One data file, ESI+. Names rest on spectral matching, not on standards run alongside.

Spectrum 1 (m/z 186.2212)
41.039 253 C3H5+
55.933 18
57.070 405 C4H9+
70.075 22
72.082 44
74.096 177 C4H12N+
130.159 778 C8H20N+ (C4H8 lost)
186.221 999 C12H28N+ precursor
Call: Composition C12H28N+; not identified further. Class: Organonitrogen compounds.

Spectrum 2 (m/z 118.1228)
44.050 999 C2H6N+ (C4H10O lost)
45.034 563 C2H5O+ (C4H11N lost)
46.065 123 C2H8N+ (C4H8O lost)
58.065 166 C3H8N+ (C3H8O lost)
59.073 117
70.065 35 C4H8N+ (C2H8O lost)
71.929 24
72.081 848 C4H10N+ (C2H6O lost)
74.097 276 C4H12N+ (C2H4O lost)
90.091 52
100.112 559 C6H14N+ (H2O lost)
118.122 295 C6H16NO+ precursor
Call: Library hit: N,N-Diethylethanolamine; C6H15NO; [M+H]+; CCN(CC)CCO. Class: Organonitrogen compounds. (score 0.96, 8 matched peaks).

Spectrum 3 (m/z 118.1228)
44.050 999 C2H6N+ (C4H10O lost)
45.034 425 C2H5O+ (C4H11N lost)
46.066 130 C2H8N+ (C4H8O lost)
58.066 170 C3H8N+ (C3H8O lost)
59.073 72
70.065 32 C4H8N+ (C2H8O lost)
72.081 501 C4H10N+ (C2H6O lost)
74.097 287 C4H12N+ (C2H4O lost)
76.933 21
90.091 21
100.112 502 C6H14N+ (H2O lost)
118.122 222 C6H16NO+ precursor
Call: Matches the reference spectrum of N,N-Diethylethanolamine. Formula C6H15NO, ion [M+H]+, structure CCN(CC)CCO. Class: Organic nitrogen compounds > Organonitrogen compounds. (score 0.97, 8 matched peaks).

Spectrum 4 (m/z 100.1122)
41.038 28
42.034 59 C2H4N+ (C4H10 lost)
44.013 31
44.050 999 C2H6N+ (C4H8 lost)
55.054 401 C4H7+ (C2H7N lost)
58.030 538
58.953 43
69.033 127
70.063 74
71.929 166
72.081 320 C4H10N+ (C2H4 lost)
72.938 72
98.060 76
100.113 358 C6H14N+ precursor
Call: Ion C6H14N+, likely [M+H]+ of C6H13N; structure open.
Structure candidates for C6H13N [M+H]+, most likely first: CC1CCCCN1 0.13; Cyclohexylamine, NC1CCCCC1 0.06; 2,5-dimethylpyrrolidine, CC1CCC(C)N1 0.03; not listed 0.78

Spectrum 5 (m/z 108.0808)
41.039 171 C3H5+ (C4H5N lost)
42.033 20 C2H4N+ (C5H6 lost)
46.037 10
65.038 132 C5H5+ (C2H5N lost)
66.047 18
67.055 265 C5H7+ (C2H3N lost)
78.033 34
80.049 18 C5H6N+ (C2H4 lost)
81.058 26
82.052 20
91.054 17
92.050 89 C6H6N+ (CH4 lost)
93.057 67 C6H7N+•
108.081 999 C7H10N+ precursor
Call: C7H9N, seen as [M+H]+. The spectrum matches 2,6-Dimethylpyridine, Cc1cccc(C)n1 (MSI level 2). Class: Organoheterocyclic compounds / Pyridines and derivatives. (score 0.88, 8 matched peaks).

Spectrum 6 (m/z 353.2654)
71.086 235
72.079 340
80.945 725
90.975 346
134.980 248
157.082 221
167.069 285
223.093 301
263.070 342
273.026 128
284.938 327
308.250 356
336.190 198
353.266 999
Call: No annotation.

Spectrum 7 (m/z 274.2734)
42.033 21 C2H4N+
43.053 31 C3H7+
55.054 68 C4H7+
58.064 24
70.064 15
71.083 22
88.076 330 C4H10NO+
106.085 91 C4H12NO2+
128.908 26
165.873 102
172.857 22
200.043 36
256.260 129
274.273 999 C16H36NO2+ precursor
Call: Ion C16H36NO2+, likely [M+H]+ of C16H35NO2; structure open.
Structure candidates, most likely first: Lauryldiethanolamine, CCCCCCCCCCCCN(CCO)CCO as [M+H]+ 0.39; Palmitic acid, CCCCCCCCCCCCCCCC(=O)O as [M+NH4]+ 0.19; not listed 0.42

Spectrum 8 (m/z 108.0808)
41.039 130 C3H5+ (C4H5N lost)
42.034 27 C2H4N+ (C5H6 lost)
51.022 21
53.037 35
65.039 58 C5H5+ (C2H5N lost)
67.054 196 C5H7+ (C2H3N lost)
78.036 25
80.049 42 C5H6N+ (C2H4 lost)
81.053 11
81.068 28
92.051 58
93.057 43 C6H7N+•
106.065 26
108.081 999 C7H10N+ precursor
Call: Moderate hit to 2,6-Dimethylpyridine, c1cc(C)nc(C)c1; C7H9N as [M+H]+. The formula is firmer than the structure. Class: Pyridines and derivatives. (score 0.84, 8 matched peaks).

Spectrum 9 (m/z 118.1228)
42.035 23
44.050 999 C2H6N+ (C4H10O lost)
45.034 369 C2H5O+ (C4H11N lost)
46.066 130 C2H8N+ (C4H8O lost)
58.066 134 C3H8N+ (C3H8O lost)
59.073 106
72.081 739 C4H10N+ (C2H6O lost)
74.097 262 C4H12N+ (C2H4O lost)
100.112 447 C6H14N+ (H2O lost)
118.123 262 C6H16NO+ precursor
Call: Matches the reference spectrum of N,N-Diethylethanolamine. Formula C6H15NO, ion [M+H]+, structure C(C)N(CC)CCO. (Organic nitrogen compounds / Organonitrogen compounds). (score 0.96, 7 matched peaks).

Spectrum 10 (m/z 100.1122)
41.039 277 C3H5+ (C3H9N lost)
44.050 999 C2H6N+ (C4H8 lost)
45.033 46
55.054 488 C4H7+ (C2H7N lost)
56.049 44 C3H6N+ (C3H8 lost)
58.029 498
68.049 50
69.032 44
70.065 86 C4H8N+ (C2H6 lost)
71.928 102
72.081 511 C4H10N+ (C2H4 lost)
72.935 47
82.065 57
100.112 491 C6H14N+ precursor
Call: Ion C6H14N+, likely [M+H]+ of C6H13N; structure open.
Structure candidates for C6H13N [M+H]+, most likely first: CC1CCCCN1 0.13; Cyclohexylamine, NC1CCCCC1 0.06; 2,5-dimethylpyrrolidine, CC1CCC(C)N1 0.03; not listed 0.78

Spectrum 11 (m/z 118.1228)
42.034 28
44.050 999 C2H6N+ (C4H10O lost)
45.034 333 C2H5O+ (C4H11N lost)
46.065 87 C2H8N+ (C4H8O lost)
58.065 170 C3H8N+ (C3H8O lost)
59.073 134
72.081 628 C4H10N+ (C2H6O lost)
72.938 28
74.097 243 C4H12N+ (C2H4O lost)
100.112 430 C6H14N+ (H2O lost)
118.123 225 C6H16NO+ precursor
Call: [M+H]+, C6H15NO, CCN(CC)CCO, N,N-Diethylethanolamine [level 2]. Class: Organic nitrogen compounds / Organonitrogen compounds. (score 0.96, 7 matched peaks).

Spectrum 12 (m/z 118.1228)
44.050 999 C2H6N+ (C4H10O lost)
45.034 384 C2H5O+ (C4H11N lost)
46.065 132 C2H8N+ (C4H8O lost)
58.065 148 C3H8N+ (C3H8O lost)
59.073 93
72.081 670 C4H10N+ (C2H6O lost)
74.096 274 C4H12N+ (C2H4O lost)
76.933 20
90.092 30
100.112 507 C6H14N+ (H2O lost)
118.122 350 C6H16NO+ precursor
Call: N,N-Diethylethanolamine, C6H15NO, [M+H]+, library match (level 2). SMILES CCN(CC)CCO. Compound class: Organic nitrogen compounds > Organonitrogen compounds. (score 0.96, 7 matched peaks).

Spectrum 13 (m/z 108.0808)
41.039 81 C3H5+ (C4H5N lost)
51.023 20
53.038 22
62.999 20
65.039 136 C5H5+ (C2H5N lost)
67.027 18
67.055 162 C5H7+ (C2H3N lost)
78.043 38
80.050 75 C5H6N+ (C2H4 lost)
81.032 17
81.057 42
92.050 124 C6H6N+ (CH4 lost)
93.058 37 C6H7N+•
108.080 999 C7H10N+ precursor
Call: Formula C7H9N, ion [M+H]+. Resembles 2,6-Dimethylpyridine (Cc1cccc(C)n1) but not peak for peak; possibly an isomer. (Organoheterocyclic compounds > Pyridines and derivatives). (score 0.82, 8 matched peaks).

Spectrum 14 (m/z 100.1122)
41.038 75 C3H5+ (C3H9N lost)
44.050 999 C2H6N+ (C4H8 lost)
55.055 494 C4H7+ (C2H7N lost)
58.029 326
67.935 66
68.026 42
69.034 88
70.064 102 C4H8N+ (C2H6 lost)
71.929 122
72.081 402 C4H10N+ (C2H4 lost)
72.938 111
82.066 69
83.085 47 C6H11+ (NH3 lost)
100.112 212 C6H14N+ precursor
Call: Ion C6H14N+, likely [M+H]+ of C6H13N; structure open.
Structure candidates for C6H13N [M+H]+, most likely first: CC1CCCCN1 0.13; Cyclohexylamine, NC1CCCCC1 0.06; 2,5-dimethylpyrrolidine, CC1CCC(C)N1 0.03; not listed 0.78

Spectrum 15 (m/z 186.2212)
41.039 87 C3H5+
57.070 445 C4H9+
68.048 17
74.097 178 C4H12N+
86.096 50 C5H12N+
128.144 54
130.158 469 C8H20N+ (C4H8 lost)
158.097 13
186.221 999 C12H28N+ precursor
Call: Composition C12H28N+; not identified further. Class: Organonitrogen compounds.

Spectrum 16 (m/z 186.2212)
41.039 108 C3H5+
51.940 17
57.070 321 C4H9+
74.097 289 C4H12N+
86.096 37 C5H12N+
128.144 36
130.158 465 C8H20N+ (C4H8 lost)
186.221 999 C12H28N+ precursor
Call: Composition C12H28N+; not identified further. Class: Organonitrogen compounds.

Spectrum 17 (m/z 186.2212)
41.039 128
57.070 325 C4H9+ (piece *CCCC)
72.081 18 C4H10N+
74.097 257 C4H12N+
130.159 568 C8H20N+ (piece *N(CCCC)CCCC)
186.221 999 C12H28N+ precursor
Call: Tributylamine, C12H27N, [M+H]+, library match (level 2). SMILES CCCCN(CCCC)CCCC. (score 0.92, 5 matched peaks).

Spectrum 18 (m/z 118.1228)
42.034 24
44.050 999 C2H6N+ (C4H10O lost)
45.034 479 C2H5O+ (C4H11N lost)
46.066 135 C2H8N+ (C4H8O lost)
58.065 232 C3H8N+ (C3H8O lost)
59.073 136
70.066 20 C4H8N+ (C2H8O lost)
72.081 767 C4H10N+ (C2H6O lost)
72.937 32
74.097 327 C4H12N+ (C2H4O lost)
90.091 30
98.096 20
100.112 675 C6H14N+ (H2O lost)
118.123 280 C6H16NO+ precursor
Call: Neutral formula C6H15NO ([M+H]+); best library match N,N-Diethylethanolamine, SMILES CCN(CC)CCO. (Organic nitrogen compounds > Organonitrogen compounds). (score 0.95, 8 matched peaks).

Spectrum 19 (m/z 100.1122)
41.039 97 C3H5+ (C3H9N lost)
44.050 999 C2H6N+ (C4H8 lost)
55.055 354 C4H7+ (C2H7N lost)
55.934 64
56.049 31
58.029 223
58.065 24
69.034 50
70.064 30
71.929 90
72.081 419 C4H10N+ (C2H4 lost)
72.938 186
80.049 78
100.112 206 C6H14N+ precursor
Call: Ion C6H14N+, likely [M+H]+ of C6H13N; structure open.
Structure candidates for C6H13N [M+H]+, most likely first: CC1CCCCN1 0.13; Cyclohexylamine, NC1CCCCC1 0.06; 2,5-dimethylpyrrolidine, CC1CCC(C)N1 0.03; not listed 0.78

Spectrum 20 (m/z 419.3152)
43.054 57
57.070 340 C4H9+
64.976 34
71.086 999 C5H11+
72.087 75
85.100 286 C6H13+
90.977 85
121.026 67
149.023 675 C8H5O3+
260.038 52
276.900 60
351.006 35
355.069 49
369.794 37
Call: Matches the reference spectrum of Diisononyl phthalate. Formula C26H42O4, ion [M+H]+, structure C(CCCC(C)C)CCOC(=O)c1ccccc1C(=O)OCCCCCCC(C)C. The isomer Bis(3,5,5-trimethylhexyl) phthalate (CC(CCOC(=O)c1ccccc1C(=O)OCCC(C)CC(C)(C)C)CC(C)(C)C) fits about as well. Class: Benzenoids > Benzene and substituted derivatives. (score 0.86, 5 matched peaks).

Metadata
Sample origin: Homo sapiens
MS platform: 6545 Q-TOF LC/MS
Dataset: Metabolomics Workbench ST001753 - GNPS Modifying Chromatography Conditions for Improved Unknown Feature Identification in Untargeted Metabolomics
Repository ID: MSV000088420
